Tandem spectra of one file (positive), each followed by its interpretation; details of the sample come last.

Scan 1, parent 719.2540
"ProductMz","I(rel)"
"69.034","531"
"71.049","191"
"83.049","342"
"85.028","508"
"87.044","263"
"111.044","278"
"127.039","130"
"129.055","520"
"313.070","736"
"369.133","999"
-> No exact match. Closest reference: Sagittatoside A, COc1ccc(-c2oc3c(CC=C(C)C)c(O)cc(O)c3c(=O)c2OC2OC(C)C(O)C(O)C2OC2OC(CO)C(O)C(O)C2O)cc1 ([M+H]+ 677.2440), shifted by +42.0106 (+C2H2O). That gives C35H42O16 ([M+H]+). Probably an acetyl group added; the site is not known. Treat the relationship as a lead only. It comes off at 5.6 min.
Fragment ions: 69.034 C4H5O+; 71.049 C4H7O+; 83.049 C5H7O+; 85.028 C4H5O2+; 87.044 C4H7O2+; 111.044 C6H7O2+; 127.039 C6H7O3+; 129.055 C6H9O3+; 313.070 C17H13O6+; 369.133 C21H21O6+

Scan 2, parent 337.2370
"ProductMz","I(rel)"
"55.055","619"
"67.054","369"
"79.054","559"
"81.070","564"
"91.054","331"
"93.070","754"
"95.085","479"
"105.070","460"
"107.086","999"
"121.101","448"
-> C20H33O4+; most likely C20H32O4 as [M+H]+. No structure assigned. Estimated probability 0.81. It comes off at 5.7 min.
Fragment ions: 55.055 C4H7+; 67.054 C5H7+; 79.054 C6H7+; 81.070 C6H9+; 91.054 C7H7+; 93.070 C7H9+; 95.085 C7H11+; 105.070 C8H9+; 107.086 C8H11+; 121.101 C9H13+

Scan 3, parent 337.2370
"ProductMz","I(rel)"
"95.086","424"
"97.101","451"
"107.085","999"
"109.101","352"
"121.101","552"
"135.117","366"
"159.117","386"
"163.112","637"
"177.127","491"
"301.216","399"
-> Ion formula C20H33O4+; adduct and structure open. Estimated probability 1.00. It comes off at 5.7 min.
Fragment ions: 95.086 C7H11+; 97.101 C7H13+; 107.085 C8H11+; 109.101 C8H13+; 121.101 C9H13+; 135.117 C10H15+; 159.117 C12H15+; 163.112 C11H15O+; 177.127 C12H17O+; 301.216 C20H29O2+

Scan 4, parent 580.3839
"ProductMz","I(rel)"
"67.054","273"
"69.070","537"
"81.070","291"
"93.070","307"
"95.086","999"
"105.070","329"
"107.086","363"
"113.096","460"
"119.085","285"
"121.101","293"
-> Neutral formula C32H50O8 ([M+NH4]+); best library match Hemslecin A, SMILES CC1(C)C2=CCC3C(C)(C(=O)CC4(C)C(C(C)(O)C(=O)CCC(C)(C)OC(C)=O)C(O)CC34C)C2CC(O)C1O. It comes off at 5.3 min.
Fragment ions: 67.054 C5H7+; 69.070 C5H9+; 81.070 C6H9+; 93.070 C7H9+; 95.086 C7H11+; 105.070 C8H9+; 107.086 C8H11+; 113.096 C7H13O+; 119.085 C9H11+; 121.101 C9H13+

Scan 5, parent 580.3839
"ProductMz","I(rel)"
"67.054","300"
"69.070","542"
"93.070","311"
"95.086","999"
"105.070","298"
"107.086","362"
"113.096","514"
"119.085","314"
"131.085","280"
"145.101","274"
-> [M+NH4]+ of Hemslecin A (C32H50O8); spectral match. CC(=O)OC(C)(C)CCC(=O)C(C)(O)C1C(O)CC2(C)C3CC=C4C(CC(O)C(O)C4(C)C)C3(C)C(=O)CC12C. It comes off at 5.3 min.
Fragment ions: 67.054 C5H7+; 69.070 C5H9+; 93.070 C7H9+; 95.086 C7H11+; 105.070 C8H9+; 107.086 C8H11+; 113.096 C7H13O+; 119.085 C9H11+; 131.085 C10H11+; 145.101 C11H13+

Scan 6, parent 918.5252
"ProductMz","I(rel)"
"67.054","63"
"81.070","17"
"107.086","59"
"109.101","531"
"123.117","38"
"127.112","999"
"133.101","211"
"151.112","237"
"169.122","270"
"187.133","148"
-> C42H80NO20+; most likely C42H76O20 as [M+NH4]+. No structure assigned. Estimated probability 0.94. It comes off at 5.7 min.
Fragment ions: 67.054 C5H7+; 107.086 C8H11+; 109.101 C8H13+; 127.112 C8H15O+; 133.101 C10H13+; 151.112 C10H15O+; 169.122 C10H17O2+; 187.133 C10H19O3+
Ranked candidates for C42H76O20 [M+NH4]+: CCCCCC(O)CC(O)CC(=O)OC(CCCCC)CC(CC(=O)OC(CCCCC)CC(CC(=O)O)OC1OC(CO)C(O)C(O)C1O)OC1OC(CO)C(O)C(O)C1O: 0.21; not listed: 0.79

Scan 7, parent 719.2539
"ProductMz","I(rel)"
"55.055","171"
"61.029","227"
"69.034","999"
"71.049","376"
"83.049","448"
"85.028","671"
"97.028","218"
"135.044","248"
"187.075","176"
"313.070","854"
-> Ion formula C35H43O16+; adduct and structure open. Class: Flavonoids. Estimated probability 0.99. It comes off at 5.6 min.
Fragment ions: 55.055 C4H7+; 61.029 C2H5O2+; 69.034 C4H5O+; 71.049 C4H7O+; 83.049 C5H7O+; 85.028 C4H5O2+; 97.028 C5H5O2+; 135.044 C8H7O2+; 187.075 C12H11O2+; 313.070 C17H13O6+

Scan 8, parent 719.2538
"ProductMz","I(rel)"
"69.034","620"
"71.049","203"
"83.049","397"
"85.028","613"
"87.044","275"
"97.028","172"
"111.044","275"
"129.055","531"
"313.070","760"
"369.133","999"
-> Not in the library, but it fragments like Sagittatoside A (COc1ccc(-c2oc3c(CC=C(C)C)c(O)cc(O)c3c(=O)c2OC2OC(C)C(O)C(O)C2OC2OC(CO)C(O)C(O)C2O)cc1) offset by +42.0106 = +C2H2O. Likely C35H42O16, observed as [M+H]+. Suggests an acetyl group added. The scaffold is a hypothesis. It comes off at 5.6 min.
Fragment ions: 69.034 C4H5O+; 71.049 C4H7O+; 83.049 C5H7O+; 85.028 C4H5O2+; 87.044 C4H7O2+; 97.028 C5H5O2+; 111.044 C6H7O2+; 129.055 C6H9O3+; 313.070 C17H13O6+; 369.133 C21H21O6+

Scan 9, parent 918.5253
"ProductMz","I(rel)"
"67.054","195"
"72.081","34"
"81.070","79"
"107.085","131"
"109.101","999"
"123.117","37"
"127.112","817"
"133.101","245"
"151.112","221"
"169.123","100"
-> C42H80NO20+; most likely C42H76O20 as [M+NH4]+. No structure assigned. Class: Fatty Acyls. Estimated probability 0.95. It comes off at 5.7 min.
Fragment ions: 67.054 C5H7+; 81.070 C6H9+; 107.085 C8H11+; 109.101 C8H13+; 127.112 C8H15O+; 133.101 C10H13+; 151.112 C10H15O+; 169.123 C10H17O2+
Ranked candidates for C42H76O20 [M+NH4]+: CCCCCC(O)CC(O)CC(=O)OC(CCCCC)CC(CC(=O)OC(CCCCC)CC(CC(=O)O)OC1OC(CO)C(O)C(O)C1O)OC1OC(CO)C(O)C(O)C1O: 0.21; not listed: 0.79

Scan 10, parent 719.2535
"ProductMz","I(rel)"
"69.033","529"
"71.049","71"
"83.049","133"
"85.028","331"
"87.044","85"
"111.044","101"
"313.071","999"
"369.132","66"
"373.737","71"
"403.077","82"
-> C35H43O16+; most likely C35H42O16 as [M+H]+. No structure assigned. Class: Flavonoids. Estimated probability 0.97. It comes off at 5.7 min.
Fragment ions: 69.033 C4H5O+; 71.049 C4H7O+; 83.049 C5H7O+; 85.028 C4H5O2+; 87.044 C4H7O2+; 111.044 C6H7O2+; 313.071 C17H13O6+; 369.132 C21H21O6+
Ranked candidates for C35H42O16 [M+H]+: Epimedokoreanoside II, COc1ccc(-c2oc3c(CC=C(C)C)c(O)cc(O)c3c(=O)c2OC2OC(C)C(OC(C)=O)C(OC3OC(CO)C(O)C(O)C3O)C2O)cc1: 0.09; Sagittatoside C, COc1ccc(-c2oc3c(CC=C(C)C)c(O)cc(O)c3c(=O)c2OC2OC(C)C(O)C(OC(C)=O)C2OC2OC(CO)C(O)C(O)C2O)cc1: 0.08; not listed: 0.83

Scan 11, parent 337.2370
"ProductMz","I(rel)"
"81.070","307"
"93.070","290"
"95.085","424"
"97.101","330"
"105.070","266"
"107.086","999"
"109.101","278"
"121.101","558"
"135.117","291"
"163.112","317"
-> Ion formula C20H33O4+; adduct and structure open. Estimated probability 1.00. It comes off at 5.7 min.
Fragment ions: 81.070 C6H9+; 93.070 C7H9+; 95.085 C7H11+; 97.101 C7H13+; 105.070 C8H9+; 107.086 C8H11+; 109.101 C8H13+; 121.101 C9H13+; 135.117 C10H15+; 163.112 C11H15O+

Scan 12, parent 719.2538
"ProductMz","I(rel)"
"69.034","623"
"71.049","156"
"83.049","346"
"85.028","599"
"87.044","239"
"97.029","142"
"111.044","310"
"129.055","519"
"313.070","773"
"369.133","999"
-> Level 3: related to the [M+H]+ ion of Sagittatoside A, COc1ccc(-c2oc3c(CC=C(C)C)c(O)cc(O)c3c(=O)c2OC2OC(C)C(O)C(O)C2OC2OC(CO)C(O)C(O)C2O)cc1, with +C2H2O (+42.0106 Da). So [M+H]+ of C35H42O16. Suggests an acetyl group added. The formula is firmer than the structure. It comes off at 5.6 min.
Fragment ions: 69.034 C4H5O+; 71.049 C4H7O+; 83.049 C5H7O+; 85.028 C4H5O2+; 87.044 C4H7O2+; 97.029 C5H5O2+; 111.044 C6H7O2+; 129.055 C6H9O3+; 313.070 C17H13O6+; 369.133 C21H21O6+

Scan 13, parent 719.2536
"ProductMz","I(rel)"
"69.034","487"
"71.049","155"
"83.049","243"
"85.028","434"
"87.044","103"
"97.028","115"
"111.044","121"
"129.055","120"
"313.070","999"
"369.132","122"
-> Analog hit: Sagittatoside A | COc1ccc(-c2oc3c(CC=C(C)C)c(O)cc(O)c3c(=O)c2OC2OC(C)C(O)C(O)C2OC2OC(CO)C(O)C(O)C2O)cc1 | [M+H]+ | delta +42.0106 | +C2H2O. Formula C35H42O16, [M+H]+. Treat the relationship as a lead only. It comes off at 5.7 min.
Fragment ions: 69.034 C4H5O+; 71.049 C4H7O+; 83.049 C5H7O+; 85.028 C4H5O2+; 87.044 C4H7O2+; 97.028 C5H5O2+; 111.044 C6H7O2+; 129.055 C6H9O3+; 313.070 C17H13O6+; 369.132 C21H21O6+

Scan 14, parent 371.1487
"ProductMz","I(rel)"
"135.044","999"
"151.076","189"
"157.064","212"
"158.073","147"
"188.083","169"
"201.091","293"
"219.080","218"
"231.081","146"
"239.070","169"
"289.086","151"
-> C21H23O6+; most likely C21H22O6 as [M+H]+. No structure assigned. Estimated probability 0.94. It comes off at 5.6 min.
Fragment ions: 135.044 C8H7O2+; 151.076 C9H11O2+; 157.064 C11H9O+; 158.073 C11H10O+•; 188.083 C12H12O2+•; 201.091 C13H13O2+; 219.080 C16H11O+; 239.070 C15H11O3+; 289.086 C19H13O3+
Ranked candidates for C21H22O6 [M+H]+: Planinin, COc1ccc(C2OCC3C(c4ccc5c(c4)OCO5)OCC23)cc1OC: 0.44; Kusunokinin, COc1ccc(CC2COC(=O)C2Cc2ccc3c(c2)OCO3)cc1OC: 0.03; not listed: 0.53

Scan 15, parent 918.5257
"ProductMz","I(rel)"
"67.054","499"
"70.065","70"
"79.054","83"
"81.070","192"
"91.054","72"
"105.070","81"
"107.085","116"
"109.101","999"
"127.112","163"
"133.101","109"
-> C42H80NO20+; most likely C42H76O20 as [M+NH4]+. No structure assigned. Class: Fatty Acyls. Estimated probability 0.93. It comes off at 5.7 min.
Fragment ions: 67.054 C5H7+; 79.054 C6H7+; 81.070 C6H9+; 91.054 C7H7+; 105.070 C8H9+; 107.085 C8H11+; 109.101 C8H13+; 127.112 C8H15O+; 133.101 C10H13+
Ranked candidates for C42H76O20 [M+NH4]+: CCCCCC(O)CC(O)CC(=O)OC(CCCCC)CC(CC(=O)OC(CCCCC)CC(CC(=O)O)OC1OC(CO)C(O)C(O)C1O)OC1OC(CO)C(O)C(O)C1O: 0.20; not listed: 0.80

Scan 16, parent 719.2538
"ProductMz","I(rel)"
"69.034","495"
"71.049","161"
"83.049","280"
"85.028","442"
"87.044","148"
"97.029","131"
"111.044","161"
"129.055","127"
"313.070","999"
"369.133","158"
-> Ion formula C35H43O16+; adduct and structure open. Class: Flavonoids. Estimated probability 0.99. It comes off at 5.6 min.
Fragment ions: 69.034 C4H5O+; 71.049 C4H7O+; 83.049 C5H7O+; 85.028 C4H5O2+; 87.044 C4H7O2+; 97.029 C5H5O2+; 111.044 C6H7O2+; 129.055 C6H9O3+; 313.070 C17H13O6+; 369.133 C21H21O6+

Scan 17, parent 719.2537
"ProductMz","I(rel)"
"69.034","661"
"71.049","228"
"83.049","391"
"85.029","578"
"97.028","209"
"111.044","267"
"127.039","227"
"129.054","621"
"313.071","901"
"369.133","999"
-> C35H43O16+; most likely C35H42O16 as [M+H]+. No structure assigned. Class: Flavonoids. Estimated probability 0.98. It comes off at 5.7 min.
Fragment ions: 69.034 C4H5O+; 71.049 C4H7O+; 83.049 C5H7O+; 85.029 C4H5O2+; 97.028 C5H5O2+; 111.044 C6H7O2+; 127.039 C6H7O3+; 129.054 C6H9O3+; 313.071 C17H13O6+; 369.133 C21H21O6+
Ranked candidates for C35H42O16 [M+H]+: Epimedokoreanoside II, COc1ccc(-c2oc3c(CC=C(C)C)c(O)cc(O)c3c(=O)c2OC2OC(C)C(OC(C)=O)C(OC3OC(CO)C(O)C(O)C3O)C2O)cc1: 0.09; Sagittatoside C, COc1ccc(-c2oc3c(CC=C(C)C)c(O)cc(O)c3c(=O)c2OC2OC(C)C(O)C(OC(C)=O)C2OC2OC(CO)C(O)C(O)C2O)cc1: 0.08; not listed: 0.83

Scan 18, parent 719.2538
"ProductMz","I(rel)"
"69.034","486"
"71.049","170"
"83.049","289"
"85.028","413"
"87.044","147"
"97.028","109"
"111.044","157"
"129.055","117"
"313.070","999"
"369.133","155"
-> Ion formula C35H43O16+; adduct and structure open. Estimated probability 0.99. It comes off at 5.6 min.
Fragment ions: 69.034 C4H5O+; 71.049 C4H7O+; 83.049 C5H7O+; 85.028 C4H5O2+; 87.044 C4H7O2+; 97.028 C5H5O2+; 111.044 C6H7O2+; 129.055 C6H9O3+; 313.070 C17H13O6+; 369.133 C21H21O6+

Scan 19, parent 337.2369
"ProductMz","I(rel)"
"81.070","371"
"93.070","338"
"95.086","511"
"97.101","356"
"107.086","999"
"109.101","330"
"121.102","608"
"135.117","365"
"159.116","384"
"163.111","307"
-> Ion formula C20H33O4+; adduct and structure open. Estimated probability 1.00. It comes off at 5.7 min.
Fragment ions: 81.070 C6H9+; 93.070 C7H9+; 95.086 C7H11+; 97.101 C7H13+; 107.086 C8H11+; 109.101 C8H13+; 121.102 C9H13+; 135.117 C10H15+; 159.116 C12H15+; 163.111 C11H15O+

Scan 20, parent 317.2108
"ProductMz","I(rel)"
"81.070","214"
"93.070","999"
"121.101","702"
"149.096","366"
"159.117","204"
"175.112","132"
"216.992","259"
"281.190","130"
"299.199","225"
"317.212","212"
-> Ion formula C20H29O3+; adduct and structure open. Estimated probability 1.00. It comes off at 5.2 min.
Fragment ions: 81.070 C6H9+; 93.070 C7H9+; 121.101 C9H13+; 149.096 C10H13O+; 159.117 C12H15+; 175.112 C12H15O+; 281.190 C20H25O+; 317.212 C20H29O3+ precursor

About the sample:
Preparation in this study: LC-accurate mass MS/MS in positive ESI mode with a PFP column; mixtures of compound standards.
Material: mixture of reference compounds (metabolites and exposome chemicals)
Method: positive ESI, PFP column
Run type: standard
Dataset: 2022 CASMI Contest - Raw Data
